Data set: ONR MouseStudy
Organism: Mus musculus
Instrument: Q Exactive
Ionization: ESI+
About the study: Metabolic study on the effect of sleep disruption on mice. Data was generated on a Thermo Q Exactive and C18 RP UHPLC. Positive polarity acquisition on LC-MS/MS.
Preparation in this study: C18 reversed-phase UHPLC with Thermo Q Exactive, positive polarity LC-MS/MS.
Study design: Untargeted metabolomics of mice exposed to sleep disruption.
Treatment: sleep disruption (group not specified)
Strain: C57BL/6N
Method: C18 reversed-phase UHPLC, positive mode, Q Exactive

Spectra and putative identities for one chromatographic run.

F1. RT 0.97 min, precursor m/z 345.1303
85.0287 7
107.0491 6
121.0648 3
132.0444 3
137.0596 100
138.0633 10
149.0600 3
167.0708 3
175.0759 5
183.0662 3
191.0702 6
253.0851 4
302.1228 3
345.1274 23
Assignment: Likely formula C19H20O6 ([M+H]+, ion C19H21O6+).
Fragment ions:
85.0287: C4H5O2+
107.0491: C7H7O+
175.0759: C11H11O2+
191.0702: C11H11O3+
253.0851: C16H13O3+ (loss of C3H8O3)

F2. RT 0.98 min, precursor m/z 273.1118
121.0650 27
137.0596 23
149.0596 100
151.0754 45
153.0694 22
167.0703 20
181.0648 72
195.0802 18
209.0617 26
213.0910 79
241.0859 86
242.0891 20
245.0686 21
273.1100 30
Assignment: The ion is C16H17O4+. Class: Stilbenes.
Fragment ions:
149.0596: C9H9O2+
151.0754: C9H11O2+
153.0694: C12H9+
167.0703: C9H11O3+
181.0648: C13H9O+ (loss of C3H8O3)
195.0802: C14H11O+ (loss of C2H6O3)
213.0910: C14H13O2+ (loss of C2H4O2)
241.0859: C15H13O3+ (loss of CH4O)
273.1100: C16H17O4+ precursor

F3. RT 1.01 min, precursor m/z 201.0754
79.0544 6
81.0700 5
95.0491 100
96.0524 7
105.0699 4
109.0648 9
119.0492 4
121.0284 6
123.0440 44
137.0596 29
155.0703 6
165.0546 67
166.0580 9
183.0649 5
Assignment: Likely formula C9H12O5 ([M+H]+, ion C9H13O5+).
Fragment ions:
79.0544: C6H7+
81.0700: C6H9+
95.0491: C6H7O+
109.0648: C7H9O+ (loss of C2H4O4)
119.0492: C8H7O+ (loss of CH6O4)
121.0284: C7H5O2+ (loss of C2H8O3)
123.0440: C7H7O2+ (loss of C2H6O3)
155.0703: C8H11O3+ (loss of CH2O2)
165.0546: C9H9O3+ (loss of 2 H2O)
183.0649: C9H11O4+ (loss of H2O)

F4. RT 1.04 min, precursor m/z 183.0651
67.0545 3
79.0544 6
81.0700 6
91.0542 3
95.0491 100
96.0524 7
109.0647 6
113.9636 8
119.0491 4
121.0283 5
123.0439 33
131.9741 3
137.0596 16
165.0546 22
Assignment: The ion is C9H11O4+.
Fragment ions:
79.0544: C6H7+
81.0700: C6H9+
95.0491: C6H7O+ (loss of C3H4O3)
109.0647: C7H9O+ (loss of C2H2O3)
119.0491: C8H7O+ (loss of CH2O2 + H2O)
121.0283: C7H5O2+ (loss of C2H6O2)
123.0439: C7H7O2+ (loss of C2H4O2)
165.0546: C9H9O3+ (loss of H2O)

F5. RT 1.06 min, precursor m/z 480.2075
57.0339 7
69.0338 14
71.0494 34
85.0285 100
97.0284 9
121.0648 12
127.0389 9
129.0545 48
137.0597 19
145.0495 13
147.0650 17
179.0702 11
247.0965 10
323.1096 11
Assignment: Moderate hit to Verbasoside, CC1OC(OC2C(O)C(CO)OC(OCCc3ccc(O)c(O)c3)C2O)C(O)C(O)C1O; C20H30O12 as [M+NH4]+. The formula is firmer than the structure.
Fragment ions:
69.0338: C4H5O+
71.0494: C4H7O+
85.0285: C4H5O2+
97.0284: C5H5O2+
127.0389: C6H7O3+
129.0545: C6H9O3+
145.0495: C6H9O4+
147.0650: C6H11O4+
179.0702: C10H11O3+
247.0965: C14H15O4+

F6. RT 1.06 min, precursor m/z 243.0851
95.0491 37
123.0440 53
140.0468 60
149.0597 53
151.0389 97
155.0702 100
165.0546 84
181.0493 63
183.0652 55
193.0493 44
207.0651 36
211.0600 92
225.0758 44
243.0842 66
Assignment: No annotation.

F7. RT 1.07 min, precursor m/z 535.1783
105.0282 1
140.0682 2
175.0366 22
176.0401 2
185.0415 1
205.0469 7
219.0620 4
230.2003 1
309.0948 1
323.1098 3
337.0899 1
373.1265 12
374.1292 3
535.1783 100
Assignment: The ion is C24H32NaO12+.
Fragment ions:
175.0366: C8H8NaO3+
185.0415: C6H10NaO5+
205.0469: C9H10NaO4+
219.0620: C10H12NaO4+
323.1098: C14H20NaO7+
373.1265: C18H22NaO7+
535.1783: C24H32NaO12+ precursor

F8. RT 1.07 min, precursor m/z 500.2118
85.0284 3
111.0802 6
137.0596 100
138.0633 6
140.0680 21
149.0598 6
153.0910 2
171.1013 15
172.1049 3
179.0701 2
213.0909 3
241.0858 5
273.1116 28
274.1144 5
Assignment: Likely formula C23H30O11 ([M+NH4]+, ion C23H34NO11+).
Ranked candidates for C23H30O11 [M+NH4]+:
12% Hovetrichoside A, COc1cc(C(CO)C(OC2OC(CO)C(O)C(O)C2O)c2ccc(O)c(OC)c2)ccc1O
11% COc1cc(C(CO)C(O)c2ccc(OC3OC(CO)C(O)C(O)C3O)c(OC)c2)ccc1O
77% not listed
Fragment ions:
111.0802: C7H11O+
149.0598: C9H9O2+
171.1013: C9H15O3+
241.0858: C15H13O3+
273.1116: C16H17O4+

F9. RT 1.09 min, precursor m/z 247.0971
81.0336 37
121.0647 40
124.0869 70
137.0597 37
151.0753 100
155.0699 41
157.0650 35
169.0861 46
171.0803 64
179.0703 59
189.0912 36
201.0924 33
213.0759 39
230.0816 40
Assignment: The ion is C14H15O4+.
Fragment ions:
81.0336: C5H5O+
151.0753: C9H11O2+ (loss of C5H4O2)
155.0699: C8H11O3+ (loss of C6H4O)
157.0650: C11H9O+ (loss of C3H6O3)
171.0803: C12H11O+ (loss of C2H4O3)
179.0703: C10H11O3+ (loss of C4H4O)
189.0912: C12H13O2+ (loss of C2H2O2)

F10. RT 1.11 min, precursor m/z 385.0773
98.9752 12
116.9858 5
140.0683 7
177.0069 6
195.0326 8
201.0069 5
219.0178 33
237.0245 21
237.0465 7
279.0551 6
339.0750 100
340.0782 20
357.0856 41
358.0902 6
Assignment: Not annotated.

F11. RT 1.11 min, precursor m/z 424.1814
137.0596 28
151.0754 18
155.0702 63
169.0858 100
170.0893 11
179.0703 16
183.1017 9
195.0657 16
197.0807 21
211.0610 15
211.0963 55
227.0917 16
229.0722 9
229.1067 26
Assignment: Likely formula C17H26O11 ([M+NH4]+, ion C17H30NO11+).
Fragment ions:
151.0754: C9H11O2+
155.0702: C8H11O3+
169.0858: C9H13O3+
179.0703: C10H11O3+
183.1017: C10H15O3+
195.0657: C10H11O4+
197.0807: C10H13O4+
211.0610: C10H11O5+
211.0963: C11H15O4+
227.0917: C11H15O5+
229.1067: C11H17O5+

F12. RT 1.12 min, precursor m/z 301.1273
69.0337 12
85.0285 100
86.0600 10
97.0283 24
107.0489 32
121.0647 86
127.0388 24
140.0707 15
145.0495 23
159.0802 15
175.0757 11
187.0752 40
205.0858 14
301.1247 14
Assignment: Tentative: Salidroside (C14H20O7, [M+H]+), OCC1OC(OCCc2ccc(O)cc2)C(O)C(O)C1O, or a close isomer.
Fragment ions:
69.0337: C4H5O+
85.0285: C4H5O2+
97.0283: C5H5O2+
127.0388: C6H7O3+
145.0495: C6H9O4+
159.0802: C11H11O+
175.0757: C11H11O2+
187.0752: C12H11O2+
205.0858: C12H13O3+ (loss of C2H8O4)
301.1247: C14H21O7+ precursor

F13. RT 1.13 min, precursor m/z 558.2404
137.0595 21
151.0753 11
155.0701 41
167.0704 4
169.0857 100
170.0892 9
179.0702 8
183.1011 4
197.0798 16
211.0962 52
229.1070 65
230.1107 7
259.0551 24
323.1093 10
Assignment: Unknown.

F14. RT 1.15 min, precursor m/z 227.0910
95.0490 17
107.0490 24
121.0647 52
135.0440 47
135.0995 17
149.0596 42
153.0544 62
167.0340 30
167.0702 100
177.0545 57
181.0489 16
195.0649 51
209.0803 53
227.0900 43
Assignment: The ion is C11H15O5+. Possibly an in-source product of F11.
Fragment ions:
95.0490: C6H7O+
107.0490: C7H7O+
135.0440: C8H7O2+ (loss of C3H8O3)
149.0596: C9H9O2+ (loss of C2H6O3)
153.0544: C8H9O3+ (loss of C3H6O2)
167.0340: C8H7O4+ (loss of C3H8O)
167.0702: C9H11O3+ (loss of C2H4O2)
177.0545: C10H9O3+ (loss of CH6O2)
181.0489: C9H9O4+ (loss of C2H6O)
195.0649: C10H11O4+ (loss of CH4O)
209.0803: C11H13O4+ (loss of H2O)
227.0900: C11H15O5+ precursor

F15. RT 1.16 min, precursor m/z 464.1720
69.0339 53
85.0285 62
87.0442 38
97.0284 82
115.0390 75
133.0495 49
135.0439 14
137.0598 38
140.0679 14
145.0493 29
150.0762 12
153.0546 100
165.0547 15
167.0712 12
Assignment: Likely formula C19H26O12 ([M+NH4]+, ion C19H30NO12+).
Ranked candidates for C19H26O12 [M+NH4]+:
42% COC(=O)c1ccccc1OC1OC(COC2OCC(O)(CO)C2O)C(O)C(O)C1O
6% COC(=O)c1ccc(OC2OC(CO)C(O)C(O)C2OC2OCC(O)(CO)C2O)cc1
52% not listed
Fragment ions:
69.0339: C4H5O+
85.0285: C4H5O2+
87.0442: C4H7O2+
97.0284: C5H5O2+
115.0390: C5H7O3+
133.0495: C5H9O4+
135.0439: C8H7O2+
145.0493: C6H9O4+
150.0762: C5H12NO4+
153.0546: C8H9O3+
165.0547: C9H9O3+
167.0712: C9H11O3+

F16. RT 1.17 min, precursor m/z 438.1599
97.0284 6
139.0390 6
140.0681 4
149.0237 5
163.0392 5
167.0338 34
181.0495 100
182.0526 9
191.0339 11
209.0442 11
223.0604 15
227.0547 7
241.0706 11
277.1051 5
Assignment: Likely formula C17H24O12 ([M+NH4]+, ion C17H28NO12+). Class: Prenol lipids.
Ranked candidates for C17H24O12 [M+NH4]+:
14% COC(=O)C1=COC(OC2OC(CO)C(O)C(O)C2O)C(=CCO)C1CC(=O)O
11% COC(=O)C1=COC(OC2OC(CO)C(O)C(O)C2O)C(C2CO2)C1CC(=O)O
5% COC(=O)C1=COC(OC2OC(CO)C(O)C(O)C2O)C(=CCO)C1C(=O)OC
70% not listed
Fragment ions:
97.0284: C5H5O2+
139.0390: C7H7O3+
149.0237: C8H5O3+
163.0392: C9H7O3+
167.0338: C8H7O4+
181.0495: C9H9O4+
191.0339: C10H7O4+
209.0442: C10H9O5+
223.0604: C11H11O5+
227.0547: C10H11O6+
241.0706: C11H13O6+

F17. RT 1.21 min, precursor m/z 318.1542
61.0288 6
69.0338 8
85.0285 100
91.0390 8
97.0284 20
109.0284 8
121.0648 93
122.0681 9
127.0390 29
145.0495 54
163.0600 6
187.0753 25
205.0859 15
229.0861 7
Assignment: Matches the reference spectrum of Salidroside. Formula C14H20O7, ion [M+NH4]+, structure OCC1OC(OCCc2ccc(O)cc2)C(O)C(O)C1O. Could also be 2-[4-(2-hydroxyethyl)phenoxy]-6-(hydroxymethyl)oxane-3,4,5-triol (OCCc1ccc(OC2OC(CO)C(O)C(O)C2O)cc1).
Fragment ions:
61.0288: C2H5O2+
69.0338: C4H5O+
85.0285: C4H5O2+
91.0390: C3H7O3+
97.0284: C5H5O2+
109.0284: C6H5O2+
127.0390: C6H7O3+
145.0495: C6H9O4+
163.0600: C6H11O5+
187.0753: C12H11O2+
205.0859: C12H13O3+
229.0861: C14H13O3+ (loss of H11NO4)

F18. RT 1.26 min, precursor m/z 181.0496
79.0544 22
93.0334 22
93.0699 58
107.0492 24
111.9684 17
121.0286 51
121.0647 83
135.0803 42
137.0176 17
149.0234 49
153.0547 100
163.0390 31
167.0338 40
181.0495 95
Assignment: The ion is C9H9O4+.
Fragment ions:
79.0544: C6H7+
93.0334: C6H5O+ (loss of C3H4O3)
93.0699: C7H9+ (loss of C2O4)
107.0492: C7H7O+ (loss of C2H2O3)
121.0286: C7H5O2+ (loss of C2H4O2)
149.0234: C8H5O3+ (loss of CH4O)
153.0547: C8H9O3+ (loss of CO)
163.0390: C9H7O3+ (loss of H2O)
167.0338: C8H7O4+ (loss of CH2)
181.0495: C9H9O4+ precursor

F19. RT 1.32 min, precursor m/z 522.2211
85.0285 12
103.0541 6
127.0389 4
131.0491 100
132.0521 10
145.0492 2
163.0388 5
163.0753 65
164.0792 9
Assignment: Likely formula C22H32O13 ([M+NH4]+, ion C22H36NO13+).
Fragment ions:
85.0285: C4H5O2+
103.0541: C8H7+
131.0491: C9H7O+
163.0388: C9H7O3+
163.0753: C10H11O2+

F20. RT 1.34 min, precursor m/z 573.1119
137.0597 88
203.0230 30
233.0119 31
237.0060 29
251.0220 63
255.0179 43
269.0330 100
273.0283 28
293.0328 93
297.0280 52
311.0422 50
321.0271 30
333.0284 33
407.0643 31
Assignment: Unassigned.

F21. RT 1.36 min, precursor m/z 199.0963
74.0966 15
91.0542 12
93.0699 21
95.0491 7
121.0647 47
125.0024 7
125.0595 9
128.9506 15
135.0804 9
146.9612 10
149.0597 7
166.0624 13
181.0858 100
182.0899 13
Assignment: The ion is C10H15O4+.
Fragment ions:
91.0542: C7H7+
93.0699: C7H9+
95.0491: C6H7O+
125.0595: C7H9O2+ (loss of C3H6O2)
135.0804: C9H11O+ (loss of CH2O2 + H2O)
149.0597: C9H9O2+ (loss of CH6O2)
166.0624: C9H10O3+•
181.0858: C10H13O3+ (loss of H2O)

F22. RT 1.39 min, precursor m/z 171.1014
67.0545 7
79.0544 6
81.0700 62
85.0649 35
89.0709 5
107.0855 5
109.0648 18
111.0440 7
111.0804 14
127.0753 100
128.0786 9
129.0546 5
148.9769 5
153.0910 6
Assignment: The ion is C9H15O3+.
Fragment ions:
67.0545: C5H7+
79.0544: C6H7+ (loss of C3H8O3)
81.0700: C6H9+ (loss of C3H6O3)
85.0649: C5H9O+ (loss of C4H6O2)
107.0855: C8H11+ (loss of CH2O2 + H2O)
109.0648: C7H9O+ (loss of C2H6O2)
111.0440: C6H7O2+ (loss of C3H8O)
111.0804: C7H11O+ (loss of C2H4O2)
127.0753: C7H11O2+ (loss of C2H4O)
129.0546: C6H9O3+ (loss of C3H6)
153.0910: C9H13O2+ (loss of H2O)

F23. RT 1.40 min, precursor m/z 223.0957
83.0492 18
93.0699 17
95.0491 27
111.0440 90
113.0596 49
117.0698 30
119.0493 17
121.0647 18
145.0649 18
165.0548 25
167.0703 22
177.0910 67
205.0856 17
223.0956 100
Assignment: Likely formula C12H14O4 ([M+H]+, ion C12H15O4+).
Ranked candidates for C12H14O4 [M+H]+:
8% 2-(2,5-dimethyl-3-oxofuran-2-yl)-2,5-dimethylfuran-3-one, CC1=CC(=O)C(C)(C2(C)OC(C)=CC2=O)O1
5% 2-(2,5-dioxocyclohexyl)cyclohexane-1,4-dione, O=C1CCC(=O)C(C2CC(=O)CCC2=O)C1
87% not listed
Fragment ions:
83.0492: C5H7O+
93.0699: C7H9+
95.0491: C6H7O+
111.0440: C6H7O2+
113.0596: C6H9O2+
117.0698: C9H9+
119.0493: C8H7O+
145.0649: C10H9O+ (loss of C2H6O3)
165.0548: C9H9O3+ (loss of C3H6O)
167.0703: C9H11O3+ (loss of C3H4O)
177.0910: C11H13O2+ (loss of CH2O2)
205.0856: C12H13O3+ (loss of H2O)
223.0956: C12H15O4+ precursor

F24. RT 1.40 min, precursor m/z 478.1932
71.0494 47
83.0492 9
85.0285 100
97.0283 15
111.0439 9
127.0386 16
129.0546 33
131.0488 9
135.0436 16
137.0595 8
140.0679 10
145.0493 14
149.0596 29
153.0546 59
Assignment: [M+NH4]+ of C20H28O12; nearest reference COC(=O)c1ccccc1OC1OC(CO)C(O)C(O)C1OC1OC(C)C(O)C(O)C1O, or a close isomer.
Fragment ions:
71.0494: C4H7O+
83.0492: C5H7O+
85.0285: C4H5O2+
97.0283: C5H5O2+
111.0439: C6H7O2+
127.0386: C6H7O3+
129.0546: C6H9O3+
145.0493: C6H9O4+
153.0546: C8H9O3+

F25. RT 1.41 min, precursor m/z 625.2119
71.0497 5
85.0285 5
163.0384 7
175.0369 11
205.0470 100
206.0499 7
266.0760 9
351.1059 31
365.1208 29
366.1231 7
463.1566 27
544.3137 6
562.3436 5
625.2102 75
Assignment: Likely formula C27H38O15 ([M+Na]+, ion C27H38NaO15+).
Ranked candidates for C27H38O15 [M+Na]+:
20% COc1cc(C(O)C(CO)Oc2c(OC)cc(C(O)C(O)CO)cc2OC)ccc1OC1OC(CO)C(O)C(O)C1O (in silico)
80% not listed
Fragment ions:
71.0497: C4H7O+
85.0285: C4H5O2+
163.0384: C9H7O3+
175.0369: C8H8NaO3+
205.0470: C9H10NaO4+
463.1566: C21H28NaO10+
625.2102: C27H38NaO15+ precursor

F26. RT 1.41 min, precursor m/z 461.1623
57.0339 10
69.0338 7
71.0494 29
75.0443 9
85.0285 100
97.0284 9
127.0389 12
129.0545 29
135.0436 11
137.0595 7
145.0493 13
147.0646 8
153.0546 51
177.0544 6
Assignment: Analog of Verbasoside (CC1OC(OC2C(O)C(CO)OC(OCCc3ccc(O)c(O)c3)C2O)C(O)C(O)C1O); mass difference -2.0157, -H2. 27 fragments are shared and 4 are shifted. Likely C20H28O12, observed as [M+H]+. Treat the relationship as a lead only.
Fragment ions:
57.0339: C3H5O+
69.0338: C4H5O+
71.0494: C4H7O+
75.0443: C3H7O2+
85.0285: C4H5O2+
97.0284: C5H5O2+
127.0389: C6H7O3+
129.0545: C6H9O3+
135.0436: C8H7O2+
153.0546: C8H9O3+
177.0544: C10H9O3+

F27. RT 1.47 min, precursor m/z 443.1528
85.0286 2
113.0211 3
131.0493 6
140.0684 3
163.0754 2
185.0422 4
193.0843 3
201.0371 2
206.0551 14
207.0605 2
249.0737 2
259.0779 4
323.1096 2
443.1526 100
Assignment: Likely formula C18H28O11 ([M+Na]+, ion C18H28NaO11+).
Fragment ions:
85.0286: C4H5O2+
113.0211: C3H6NaO3+
131.0493: C9H7O+
163.0754: C10H11O2+
185.0422: C6H10NaO5+
193.0843: C9H14NaO3+
201.0371: C6H10NaO6+
206.0551: C9H11NaO4+•
249.0737: C11H14NaO5+
259.0779: C9H16NaO7+
323.1096: C14H20NaO7+
443.1526: C18H28NaO11+ precursor

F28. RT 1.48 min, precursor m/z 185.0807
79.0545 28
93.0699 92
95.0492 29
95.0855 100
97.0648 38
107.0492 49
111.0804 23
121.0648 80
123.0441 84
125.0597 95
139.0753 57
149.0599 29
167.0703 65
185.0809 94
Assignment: Likely formula C9H12O4 ([M+H]+, ion C9H13O4+).
Fragment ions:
79.0545: C6H7+
93.0699: C7H9+ (loss of C2H4O4)
95.0492: C6H7O+ (loss of C3H6O3)
95.0855: C7H11+ (loss of C2H2O4)
97.0648: C6H9O+ (loss of C3H4O3)
107.0492: C7H7O+ (loss of C2H6O3)
111.0804: C7H11O+ (loss of C2H2O3)
123.0441: C7H7O2+ (loss of C2H6O2)
125.0597: C7H9O2+ (loss of C2H4O2)
139.0753: C8H11O2+ (loss of CH2O2)
149.0599: C9H9O2+ (loss of 2 H2O)
167.0703: C9H11O3+ (loss of H2O)
185.0809: C9H13O4+ precursor

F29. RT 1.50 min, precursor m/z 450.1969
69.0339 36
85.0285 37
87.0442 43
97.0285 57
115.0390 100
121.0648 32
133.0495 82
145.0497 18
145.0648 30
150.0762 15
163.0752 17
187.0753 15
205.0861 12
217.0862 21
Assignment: [M+NH4]+ of C19H28O11: osmanthuside H, OCC1(O)COC(OCC2OC(OCCc3ccc(O)cc3)C(O)C(O)C2O)C1O, or an isomer much like it. Class: Phenols.
Fragment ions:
69.0339: C4H5O+
85.0285: C4H5O2+
87.0442: C4H7O2+
97.0285: C5H5O2+
115.0390: C5H7O3+
133.0495: C5H9O4+
145.0497: C6H9O4+
145.0648: C10H9O+
150.0762: C5H12NO4+
163.0752: C10H11O2+
187.0753: C12H11O2+
205.0861: C12H13O3+
217.0862: C13H13O3+

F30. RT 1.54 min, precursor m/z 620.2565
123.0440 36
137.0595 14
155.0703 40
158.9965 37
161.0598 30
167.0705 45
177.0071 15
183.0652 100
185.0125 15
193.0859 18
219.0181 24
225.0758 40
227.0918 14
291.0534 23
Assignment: The ion is C27H42NO15+.
Fragment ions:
123.0440: C7H7O2+
155.0703: C8H11O3+
161.0598: C10H9O2+
167.0705: C9H11O3+
183.0652: C9H11O4+
193.0859: C11H13O3+
225.0758: C11H13O5+
227.0918: C11H15O5+
291.0534: C17H9NO4+•

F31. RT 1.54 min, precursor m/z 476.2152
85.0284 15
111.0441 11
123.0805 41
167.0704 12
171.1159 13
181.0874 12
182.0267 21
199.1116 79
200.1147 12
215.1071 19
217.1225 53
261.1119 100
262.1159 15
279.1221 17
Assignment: Likely formula C21H30O11 ([M+NH4]+, ion C21H34NO11+).
Ranked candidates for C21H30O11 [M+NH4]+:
15% CC(C=CC1(O)C2(C)CC(OC3OC(CO)C(O)C(O)C3O)CC1(C)C(=O)O2)=CC(=O)O
10% CC(C=CC1(O)C2(C)CC(OCC3OC(O)C(O)C(O)C3O)CC1(C)C(=O)O2)=CC(=O)O
6% CC1C(OC2OC(CO)C(O)C(O)C2O)CCC2(C)C(O)c3ccoc3C(O)(C(=O)O)C12
69% not listed
Fragment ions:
85.0284: C4H5O2+
111.0441: C6H7O2+
123.0805: C8H11O+
167.0704: C9H11O3+
171.1159: C13H15+
199.1116: C14H15O+
215.1071: C14H15O2+
217.1225: C14H17O2+
261.1119: C15H17O4+
279.1221: C15H19O5+

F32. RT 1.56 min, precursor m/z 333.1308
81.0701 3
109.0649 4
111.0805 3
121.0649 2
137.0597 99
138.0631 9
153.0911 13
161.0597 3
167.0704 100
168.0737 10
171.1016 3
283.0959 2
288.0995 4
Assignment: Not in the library, but it fragments like Epiafzelechin Trimethyl Ether (COc1ccc(C2Oc3cc(OC)cc(OC)c3CC2O)cc1) offset by +15.9949 = +O. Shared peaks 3, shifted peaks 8. Likely C18H20O6, observed as [M+H]+. The formula is firmer than the structure.
Fragment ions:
109.0649: C7H9O+
161.0597: C10H9O2+
167.0704: C9H11O3+

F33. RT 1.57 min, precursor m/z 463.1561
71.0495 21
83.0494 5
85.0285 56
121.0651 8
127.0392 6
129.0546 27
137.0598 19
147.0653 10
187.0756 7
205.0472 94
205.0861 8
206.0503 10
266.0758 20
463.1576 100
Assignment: Likely formula C21H28O10 ([M+Na]+, ion C21H28NaO10+).
Ranked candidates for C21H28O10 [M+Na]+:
35% COc1cc(C(O)C(CO)Oc2c(OC)cc(C(O)C(O)CO)cc2OC)ccc1O
65% not listed
Fragment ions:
71.0495: C4H7O+
83.0494: C5H7O+
85.0285: C4H5O2+
127.0392: C6H7O3+
129.0546: C6H9O3+
147.0653: C6H11O4+
187.0756: C12H11O2+
205.0472: C9H10NaO4+
205.0861: C12H13O3+
266.0758: C11H15NaO6+•
463.1576: C21H28NaO10+ precursor
